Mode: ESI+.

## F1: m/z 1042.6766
938.666 / 22% (C51H92N3O12+)
939.669 / 6%
944.655 / 10% (C53H90N3O11+)
962.667 / 12% (C53H92N3O12+)
980.676 / 16% (C53H94N3O13+)
981.680 / 4%
988.645 / 9% (C54H90N3O13+)
997.675 / 4%
998.687 / 100% (C53H96N3O14+)
999.690 / 30%
1006.656 / 11% (C54H92N3O14+)
1024.666 / 12% (C54H94N3O15+)
1042.677 / 85% (C54H96N3O16+ (precursor))
-> Ion C54H96N3O16+, likely [M+H]+ of C54H95N3O16; structure open. Likely class: Macrolides and analogues. RT = 5.8 min

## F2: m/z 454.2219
107.085 / 33% (C8H11+)
152.034 / 8% (C7H6NO3+)
159.117 / 100% (C12H15+)
169.101 / 15% (C13H13+)
172.088 / 43% (C12H12O+•)
187.112 / 90% (C13H15O+)
232.060 / 14% (C12H10NO4+)
268.097 / 7% (C16H14NO3+)
280.144 / 8%
282.112 / 8% (C17H16NO3+)
286.107 / 20% (C16H16NO4+)
288.123 / 8% (C16H18NO4+)
300.123 / 12% (C17H18NO4+)
314.102 / 10% (C17H16NO5+)
318.133 / 9% (C17H20NO5+)
328.118 / 9% (C18H18NO5+)
338.138 / 12% (C20H20NO4+)
360.143 / 8% (C19H22NO6+)
376.190 / 18% (C24H26NO3+)
386.175 / 13% (C25H24NO3+)
404.185 / 29% (C25H26NO4+)
422.196 / 20% (C25H28NO5+)
-> Composition C26H32NO6+; not identified further. RT = 5.8 min

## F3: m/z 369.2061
105.070 / 18% (C8H9+)
107.085 / 17% (C8H11+)
121.065 / 23% (C8H9O+)
123.080 / 18% (C8H11O+)
143.085 / 14% (C11H11+)
145.101 / 35% (C11H13+)
157.101 / 25% (C12H13+)
159.117 / 22% (C12H15+)
183.116 / 21% (C14H15+)
185.133 / 19% (C14H17+)
197.132 / 18% (C15H17+)
199.148 / 16% (C15H19+)
209.078 / 22%
229.122 / 16% (C15H17O2+)
237.127 / 14% (C17H17O+)
243.138 / 21% (C16H19O2+)
244.146 / 100% (C16H20O2+•)
305.189 / 24% (C22H25O+)
323.200 / 58% (C22H27O2+)
333.185 / 23% (C23H25O2+)
351.195 / 31% (C23H27O3+)
369.206 / 48% (C23H29O4+ (precursor))
-> Composition C23H29O4+; not identified further. RT = 5.8 min

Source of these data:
Organism: Streptomyces sp.
MS platform: Q Exactive
Time: 14 days
Method: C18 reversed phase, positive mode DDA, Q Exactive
Material: culture extract
Extract: methanol
Medium: ISP-2 agar
Data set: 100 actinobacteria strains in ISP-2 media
